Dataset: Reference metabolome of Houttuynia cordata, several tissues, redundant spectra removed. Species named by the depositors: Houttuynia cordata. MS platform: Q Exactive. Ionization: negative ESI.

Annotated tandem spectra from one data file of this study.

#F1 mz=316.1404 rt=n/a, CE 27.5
[61.9883,100]
[181.1600,5] [C12H21O-]
[209.1545,3]
[253.1450,2]
Interpretation: Composition C14H22NO7-; not identified further. Estimated probability 0.91.

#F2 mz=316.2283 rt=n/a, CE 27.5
[57.0345,4]
[106.0426,7]
[107.0506,2]
[108.0221,3]
[119.0507,2]
[134.0614,2]
[153.1286,8] [C10H17O-]
[162.0927,32] [C10H12NO-]
[163.0040,2]
[163.0959,2]
[169.1600,5] [C11H21O-]
[194.1546,2]
[196.1708,89] [C12H22NO-]
[197.1746,6]
[316.2282,100] [C20H30NO2- (precursor)]
Interpretation: Ion C20H30NO2-, likely [M-H]- of C20H31NO2; structure open. Estimated probability 0.80.

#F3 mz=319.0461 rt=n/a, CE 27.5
[71.0503,7]
[95.0504,15]
[97.0297,23] [C5H5O2-]
[109.0297,13] [C6H5O2-]
[115.0405,3]
[139.0404,52] [C7H7O3-]
[140.0438,3]
[153.0197,28] [C7H5O4-]
[165.0197,10] [C8H5O4-]
[183.0301,100] [C8H7O5-]
[184.0336,4]
Interpretation: Ion C15H11O8-, likely [M-H]- of C15H12O8; structure open. Likely class: Depsides and depsidones. Estimated probability 1.00.

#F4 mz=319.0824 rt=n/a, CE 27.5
[73.0295,2] [C3H5O2-]
[83.0503,6] [C5H7O-]
[93.0347,38] [C6H5O-]
[111.0455,11] [C6H7O2-]
[117.0348,7] [C8H5O-]
[119.0505,95] [C8H7O-]
[120.0537,4]
[137.0247,28] [C7H5O3-]
[145.0298,18] [C9H5O2-]
[155.0353,23] [C7H7O4-]
[163.0403,100] [C9H7O3-]
[164.0438,5]
[319.0824,20] [C16H15O7- (precursor)]
Interpretation: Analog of Dattelic acid (O=C(C=Cc1ccc(O)c(O)c1)OC1CC(C(=O)O)=CC(O)C1O); mass difference -15.9949, -O. Ion C16H15O7-, neutral C16H16O7. Suggests one oxygen fewer (a deoxy form).

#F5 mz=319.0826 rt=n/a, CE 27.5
[73.0295,3] [C3H5O2-]
[83.0503,6] [C5H7O-]
[93.0348,36] [C6H5O-]
[111.0454,12] [C6H7O2-]
[117.0346,5] [C8H5O-]
[119.0505,98] [C8H7O-]
[120.0542,5]
[137.0247,25] [C7H5O3-]
[145.0299,19] [C9H5O2-]
[155.0354,25] [C7H7O4-]
[163.0404,100] [C9H7O3-]
[164.0443,5]
[319.0826,23] [C16H15O7- (precursor)]
Interpretation: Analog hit: Dattelic acid | O=C(C=Cc1ccc(O)c(O)c1)OC1CC(C(=O)O)=CC(O)C1O | [M-H]- | delta -15.9949 | -O. Ion C16H15O7-, neutral C16H16O7. Likely change: one oxygen fewer (a deoxy form).

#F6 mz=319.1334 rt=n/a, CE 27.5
[58.0298,9] [C2H4NO-]
[59.0138,84] [C2H3O2-]
[70.0298,33] [C3H4NO-]
[71.0138,5] [C3H3O2-]
[71.0503,22] [C4H7O-]
[87.0565,7] [C3H7N2O-]
[97.0409,5] [C4H5N2O-]
[99.0453,6] [C5H7O2-]
[118.0333,5] [C4H8NOS-]
[128.0720,40] [C6H10NO2-]
[129.0671,11] [C5H9N2O2-]
[130.0334,35] [C5H8NOS-]
[146.0825,87] [C6H12NO3-]
[173.0460,5] [C7H9O5-]
[189.0708,6] [C7H13N2O2S-]
[191.0564,6]
[199.1087,9] [C9H15N2O3-]
[217.1195,20] [C9H17N2O4-]
[229.1005,5]
[259.1114,15]
[277.1227,100] [C11H21N2O4S-]
[278.1256,8]
Interpretation: Composition C13H23N2O5S-; not identified further. Likely class: Carboxylic acids and derivatives. Estimated probability 1.00.

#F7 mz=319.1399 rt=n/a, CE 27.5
[55.0187,2]
[57.0345,2]
[59.0138,35] [C2H3O2-]
[71.0139,28] [C3H3O2-]
[72.9932,2]
[73.0296,5] [C3H5O2-]
[83.0140,3] [C4H3O2-]
[85.0296,10] [C4H5O2-]
[89.0246,16] [C3H5O3-]
[95.0140,2]
[99.0090,2]
[101.0246,20] [C4H5O3-]
[111.0818,20] [C7H11O-]
[113.0246,10] [C5H5O3-]
[119.0353,6] [C4H7O4-]
[119.0503,2]
[139.0767,4] [C8H11O2-]
[157.0873,67] [C8H13O3-]
[158.0908,4]
[161.0457,3] [C6H9O5-]
[189.0956,5]
[319.1402,100] [C14H23O8- (precursor)]
Interpretation: Ion C14H23O8-, likely [M-H]- of C14H24O8; structure open. Estimated probability 0.99.
Ranked candidates for C14H24O8 [M-H]-: O=C(O)C(OC1OC(CO)C(O)C(O)C1O)C1CCCCC1 (in silico), p=0.09; C=CCCCCC(OC1OC(CO)C(O)C(O)C1O)C(=O)O (in silico), p=0.03; something else, p=0.88

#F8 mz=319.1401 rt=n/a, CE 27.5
[55.0187,1] [C3H3O-]
[57.0345,2] [C3H5O-]
[59.0138,14] [C2H3O2-]
[71.0139,16] [C3H3O2-]
[73.0295,3] [C3H5O2-]
[83.0139,3] [C4H3O2-]
[85.0296,5] [C4H5O2-]
[87.0091,2] [C3H3O3-]
[89.0245,4] [C3H5O3-]
[93.0349,2] [C6H5O-]
[95.0142,1] [C5H3O2-]
[99.0089,1] [C4H3O3-]
[101.0246,9] [C4H5O3-]
[111.0816,1] [C7H11O-]
[113.0248,3] [C5H5O3-]
[119.0351,1] [C4H7O4-]
[125.0247,4] [C6H5O3-]
[157.0872,23] [C8H13O3-]
[173.0458,3] [C7H9O5-]
[191.0566,3] [C7H11O6-]
[301.1287,3] [C14H21O7-]
[319.1400,100] [C14H23O8- (precursor)]
Interpretation: Ion C14H23O8-, likely [M-H]- of C14H24O8; structure open. Estimated probability 0.96.
Ranked candidates for C14H24O8 [M-H]-: O=C(O)C(OC1OC(CO)C(O)C(O)C1O)C1CCCCC1 (in silico), p=0.09; C=CCCCCC(OC1OC(CO)C(O)C(O)C1O)C(=O)O (in silico), p=0.03; something else, p=0.88

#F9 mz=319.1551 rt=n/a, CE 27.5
[69.8948,3]
[108.0220,2]
[109.0298,9] [C6H5O2-]
[123.0090,2]
[137.0247,15] [C7H5O3-]
[163.0041,2]
[164.0118,100]
[165.0188,9] [C8H5O4-]
[171.1391,2]
[192.0068,16]
[275.1656,3]
[291.1606,22] [C17H23O4-]
[292.1642,2]
[319.1558,17] [C18H23O5- (precursor)]
Interpretation: Ion C18H23O5-, likely [M-H]- of C18H24O5; structure open. Estimated probability 0.97.

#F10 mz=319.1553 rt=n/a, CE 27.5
[109.0298,8] [C6H5O2-]
[137.0248,15] [C7H5O3-]
[163.0045,2]
[164.0118,100]
[165.0190,8] [C8H5O4-]
[171.1394,2]
[192.0066,17]
[275.1653,3]
[291.1603,22] [C17H23O4-]
[292.1639,2]
[319.1553,18] [C18H23O5- (precursor)]
Interpretation: Ion C18H23O5-, likely [M-H]- of C18H24O5; structure open. Estimated probability 0.97.

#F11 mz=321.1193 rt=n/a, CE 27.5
[55.0188,3]
[58.0059,3]
[59.0138,89] [C2H3O2-]
[71.0139,71] [C3H3O2-]
[72.9931,5] [C2HO3-]
[73.0295,7] [C3H5O2-]
[83.0140,5] [C4H3O2-]
[85.0296,23] [C4H5O2-]
[87.0090,4] [C3H3O3-]
[89.0246,47] [C3H5O3-]
[95.0139,5] [C5H3O2-]
[99.0089,5] [C4H3O3-]
[101.0246,38] [C4H5O3-]
[113.0247,25] [C5H5O3-]
[119.0352,22] [C4H7O4-]
[121.0298,3]
[131.0355,2]
[141.0561,2]
[143.0353,4] [C6H7O4-]
[161.0460,12] [C6H9O5-]
[179.0566,4]
[321.1193,100] [C13H21O9- (precursor)]
Interpretation: Ion C13H21O9-, likely [M-H]- of C13H22O9; structure open. Estimated probability 0.99.

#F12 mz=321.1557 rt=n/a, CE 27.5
[59.0138,100] [C2H3O2-]
[71.0139,2]
[89.0247,4]
Interpretation: Ion C14H25O8-, likely [M-H]- of C14H26O8; structure open. Estimated probability 0.72.

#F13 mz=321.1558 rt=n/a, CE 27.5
[58.0061,5]
[59.0138,100] [C2H3O2-]
[71.0139,62] [C3H3O2-]
[72.9931,4] [C2HO3-]
[85.0297,10] [C4H5O2-]
[87.0088,3]
[89.0246,78] [C3H5O3-]
[95.0141,4] [C5H3O2-]
[101.0246,31] [C4H5O3-]
[113.0247,25] [C5H5O3-]
[119.0352,31] [C4H7O4-]
[131.0355,3]
[135.0458,3]
[141.0925,46] [C8H13O2-]
[142.0963,2]
[143.0353,5] [C6H7O4-]
[149.0461,3]
[161.0462,3]
[179.0564,10] [C6H11O6-]
[321.1554,4] [C14H25O8- (precursor)]
Interpretation: Ion C14H25O8-, likely [M-H]- of C14H26O8; structure open. Estimated probability 0.99.

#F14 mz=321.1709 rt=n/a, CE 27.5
[55.0189,1] [C3H3O-]
[59.0138,2] [C2H3O2-]
[67.0190,3] [C4H3O-]
[69.0346,8] [C4H5O-]
[83.0140,5] [C4H3O2-]
[108.0219,2] [C6H4O2-•]
[111.0091,7] [C5H3O3-]
[124.0169,4] [C6H4O3-•]
[139.0038,1]
[152.0118,3] [C7H4O4-•]
[181.1597,1] [C12H21O-]
[207.1755,4] [C14H23O-]
[209.1913,16]
[221.1911,4] [C15H25O-]
[237.1862,4] [C15H25O2-]
[249.1861,7] [C16H25O2-]
[263.1649,5] [C16H23O3-]
[265.1808,10] [C16H25O3-]
[277.1811,4] [C17H25O3-]
[293.1758,17] [C17H25O4-]
[294.1790,2]
[321.1709,100] [C18H25O5- (precursor)]
Interpretation: Ion C18H25O5-, likely [M-H]- of C18H26O5; structure open. Estimated probability 0.99.

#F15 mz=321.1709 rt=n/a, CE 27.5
[67.0189,3] [C4H3O-]
[69.0346,6] [C4H5O-]
[83.0140,4] [C4H3O2-]
[108.0220,2] [C6H4O2-•]
[111.0090,8] [C5H3O3-]
[124.0168,3] [C6H4O3-•]
[139.0040,2]
[152.0118,3] [C7H4O4-•]
[181.1603,1] [C12H21O-]
[207.1757,4] [C14H23O-]
[209.1913,16]
[210.1946,1]
[221.1914,4] [C15H25O-]
[237.1861,4] [C15H25O2-]
[249.1860,6] [C16H25O2-]
[263.1651,5] [C16H23O3-]
[264.1706,1]
[265.1809,10] [C16H25O3-]
[277.1808,5] [C17H25O3-]
[293.1759,17] [C17H25O4-]
[294.1794,2]
[321.1709,100] [C18H25O5- (precursor)]
Interpretation: Ion C18H25O5-, likely [M-H]- of C18H26O5; structure open. Estimated probability 0.99.

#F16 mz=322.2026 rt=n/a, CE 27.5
[128.1084,7] [C7H14NO-]
[130.0876,100] [C6H12NO2-]
[131.0911,3]
[322.2024,37] [C18H28NO4- (precursor)]
Interpretation: Ion C18H28NO4-, likely [M-H]- of C18H29NO4; structure open. Estimated probability 0.98.
Ranked candidates for C18H29NO4 [M-H]-: JA-L-Ile, CCC=CCC1C(=O)CCC1CC(=O)NC(C(=O)O)C(C)CC, p=0.30; CCC=CCC1C(=O)CCC1CC(=O)NC(CC(C)C)C(=O)O, p=0.13; something else, p=0.57

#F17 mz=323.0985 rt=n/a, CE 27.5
[57.0345,73] [C3H5O-]
[59.0138,100] [C2H3O2-]
[71.0139,47] [C3H3O2-]
[73.0295,29] [C3H5O2-]
[83.0139,7] [C4H3O2-]
[85.0296,5] [C4H5O2-]
[89.0246,44] [C3H5O3-]
[99.0453,58] [C5H7O2-]
[101.0246,44] [C4H5O3-]
[113.0246,23] [C5H5O3-]
[117.0196,5] [C4H5O4-]
[119.0352,16] [C4H7O4-]
[123.0456,19] [C7H7O2-]
[125.0249,14] [C6H5O3-]
[143.0353,6] [C6H7O4-]
[149.0457,5] [C5H9O5-]
[153.0559,4]
[161.0458,98] [C6H9O5-]
[179.0562,28] [C6H11O6-]
[233.0664,5] [C9H13O7-]
[263.0769,23] [C10H15O8-]
[323.0982,15] [C12H19O10- (precursor)]
Interpretation: Composition C12H19O10-; not identified further. Estimated probability 1.00.

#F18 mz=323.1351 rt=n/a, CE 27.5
[59.0139,100] [C2H3O2-]
[71.0140,3]
[89.0247,5] [C3H5O3-]
[101.0247,3]
[119.0351,2]
[179.0561,2]
Interpretation: Composition C13H23O9-; not identified further. Estimated probability 1.00.

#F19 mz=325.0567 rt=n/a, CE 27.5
[59.0138,10] [C2H3O2-]
[87.0088,9] [C3H3O3-]
[103.0038,5] [C3H3O4-]
[112.9882,11] [C4HO4-]
[117.0349,8] [C8H5O-]
[119.0504,62] [C8H7O-]
[120.0538,3]
[134.0376,78] [C8H6O2-•]
[135.0409,4]
[145.0298,5] [C9H5O2-]
[149.0092,2]
[149.0610,6] [C9H9O2-]
[163.0403,51] [C9H7O3-]
[164.0437,2]
[178.0273,5]
[193.0508,100] [C10H9O4-]
[194.0541,6]
Interpretation: Ion C14H13O9-, likely [M-H]- of C14H14O9; structure open. Likely class: Cinnamic acids and derivatives. Estimated probability 0.99.
Ranked candidates for C14H14O9 [M-H]-: Fertaric acid, COc1cc(C=CC(=O)OC(C(=O)O)C(O)C(=O)O)ccc1O, p=0.49; COc1cc(C=CC(=O)OC(=O)C(O)C(O)C(=O)O)ccc1O, p=0.05; something else, p=0.46

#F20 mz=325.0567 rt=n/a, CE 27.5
[59.0138,6]
[72.9933,4] [C2HO3-]
[87.0089,11] [C3H3O3-]
[103.0042,3]
[112.9881,3]
[117.0348,5] [C8H5O-]
[119.0505,22]
[134.0376,100] [C8H6O2-•]
[135.0405,4]
[145.0301,3]
[149.0094,41] [C4H5O6-]
[149.0612,4] [C9H9O2-]
[163.0403,19]
[193.0508,92] [C10H9O4-]
[194.0542,5]
Interpretation: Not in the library, but it fragments like feruloyl malate (COc1cc(C=CC(=O)OC(CC(=O)O)C(=O)O)ccc1O) offset by +15.9949 = +O. Formula C14H14O9, [M-H]-. Most simply an extra oxygen (hydroxylated or oxidized form), position undetermined. The formula is firmer than the structure.

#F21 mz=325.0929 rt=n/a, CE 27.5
[59.0138,10] [C2H3O2-]
[87.0089,10] [C3H3O3-]
[103.0039,4] [C3H3O4-]
[112.9883,12] [C4HO4-]
[117.0348,9] [C8H5O-]
[119.0505,65] [C8H7O-]
[120.0537,3]
[134.0376,87] [C8H6O2-•]
[135.0408,4]
[145.0298,5] [C9H5O2-]
[149.0093,5] [C4H5O6-]
[149.0611,7] [C9H9O2-]
[163.0403,52] [C9H7O3-]
[164.0437,3]
[178.0273,4]
[193.0508,100] [C10H9O4-]
[194.0543,7]
Interpretation: Ion C15H17O8-, likely [M-H]- of C15H18O8; structure open. Likely class: Cinnamic acids and derivatives. Estimated probability 0.94.

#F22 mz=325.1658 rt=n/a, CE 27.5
[67.0190,5] [C4H3O-]
[71.0503,3]
[83.0503,5] [C5H7O-]
[95.0141,4]
[124.0169,4]
[151.1494,4] [C11H19-]
[181.1601,32] [C12H21O-]
[193.1600,19] [C13H21O-]
[195.1392,5] [C12H19O2-]
[197.1550,3]
[209.1547,9] [C13H21O2-]
[221.1548,28] [C14H21O2-]
[235.1708,3]
[237.1499,18] [C14H21O3-]
[237.1859,7] [C15H25O2-]
[249.1496,37] [C15H21O3-]
[250.1528,4]
[265.1445,100] [C15H21O4-]
[266.1485,10]
[281.1753,4]
[293.1395,6] [C16H21O5-]
[325.1654,18] [C17H25O6- (precursor)]
Interpretation: Composition C17H25O6-; not identified further. Estimated probability 0.99.

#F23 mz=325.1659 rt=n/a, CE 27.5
[68.9981,10] [C3HO2-]
[69.0347,9] [C4H5O-]
[71.0139,18] [C3H3O2-]
[83.0141,10] [C4H3O2-]
[85.0297,12] [C4H5O2-]
[113.0249,10] [C5H5O3-]
[125.0248,6] [C6H5O3-]
[181.1602,12] [C12H21O-]
[195.1393,23] [C12H19O2-]
[197.1549,100] [C12H21O2-]
[198.1583,8]
[223.1343,20] [C13H19O3-]
[237.1499,12] [C14H21O3-]
[249.1500,6] [C15H21O3-]
[265.1442,17] [C15H21O4-]
[267.1599,23] [C15H23O4-]
[277.1447,52] [C16H21O4-]
[278.1480,6]
[279.1602,18] [C16H23O4-]
[295.1552,31] [C16H23O5-]
[307.1553,27] [C17H23O5-]
[325.1657,18] [C17H25O6- (precursor)]
Interpretation: Best ion formula, uncertain: C17H25O6-. Estimated probability 0.89.

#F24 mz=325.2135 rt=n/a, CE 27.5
[57.0345,12] [C3H5O-]
[58.0298,7] [C2H4NO-]
[94.0303,3]
[99.0566,6] [C4H7N2O-]
[109.0776,3]
[110.0611,4]
[111.0566,15] [C5H7N2O-]
[127.0880,41] [C6H11N2O-]
[153.1289,12] [C10H17O-]
[169.1602,33] [C11H21O-]
[181.1603,3]
[194.1550,5] [C12H20NO-]
[196.1711,96] [C12H22NO-]
[197.1741,7]
[210.1860,3]
[220.1708,3]
[238.2178,23] [C15H28NO-]
[263.2131,10] [C16H27N2O-]
[281.2237,100] [C16H29N2O2-]
[282.2276,9]
[307.2034,3]
[325.2134,63] [C17H29N2O4- (precursor)]
Interpretation: Best ion formula, uncertain: C17H29N2O4-. Estimated probability 0.61.

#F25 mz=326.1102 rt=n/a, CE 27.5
[59.0139,10] [C2H3O2-]
[61.9883,27]
[134.0475,100] [C5H4N5-]
[146.0253,4]
[149.0244,5] [C8H5O3-]
[150.0326,4]
[165.0558,7] [C9H9O3-]
[266.0900,3]
Interpretation: Composition C12H16N5O6-; not identified further. Likely class: Purine nucleosides. Estimated probability 1.00.
